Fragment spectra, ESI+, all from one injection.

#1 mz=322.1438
81.0702   3 = C6H9+
95.0860   4
107.0856   2
109.1014   2
121.1012   3
292.0967   34 = C18H14NO3+ loss of C2H6
293.1003   3
304.1328   4 = C20H18NO2+ loss of H2O
307.1201   9 = C19H17NO3+•
322.1436   100 = C20H20NO3+ precursor
Call: Level 3: C20H19NO3 | [M+H]+ | Acronine or isomer | n1(C)c2ccccc2c(=O)c2c(OC)cc3c(c21)C=CC(C)(C)O3. Class: Organoheterocyclic compounds / Quinolines and derivatives. It comes off at 4.4 min.

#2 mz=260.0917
216.0653   9 = C12H10NO3+ loss of C2H4O
227.0574   76 = C13H9NO3+•
228.0612   7
244.0600   3 = C13H10NO4+ loss of CH4
245.0679   51 = C13H11NO4+•
246.0710   4
260.0914   100 = C14H14NO4+ precursor
Call: C14H13NO4, seen as [M+H]+. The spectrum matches Skimmianine, COc1ccc2c(OC)c3ccoc3nc2c1OC (MSI level 2). (Organoheterocyclic compounds > Quinolines and derivatives). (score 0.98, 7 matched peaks). It comes off at 3.3 min.

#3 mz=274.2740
57.0706   4 = C4H9+
70.0658   4 = C4H8N+
88.0761   12 = C4H10NO+
105.0701   4
106.0865   10 = C4H12NO2+
119.0856   4
133.1013   4
147.1167   3
256.2633   11 = C16H34NO+ loss of H2O
274.2737   100 = C16H36NO2+ precursor
Call: Formula C16H35NO2, ion [M+H]+. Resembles Lauryldiethanolamine (CCCCCCCCCCCCN(CCO)CCO) but not peak for peak; possibly an isomer. Chain, branch and double-bond positions are not determined. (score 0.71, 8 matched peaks). It comes off at 4.3 min.

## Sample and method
Species: Euphorbiaceae
MS platform: Q-Exactive Plus
Preparation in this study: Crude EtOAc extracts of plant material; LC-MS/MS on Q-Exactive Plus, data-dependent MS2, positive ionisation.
Setting: New Caledonia
Material: plant crude extract
Method: Q-Exactive Plus, ddMS2, positive mode
Extract: ethyl acetate
Project: New Caledonian Euphorbiaceae part2
Accession: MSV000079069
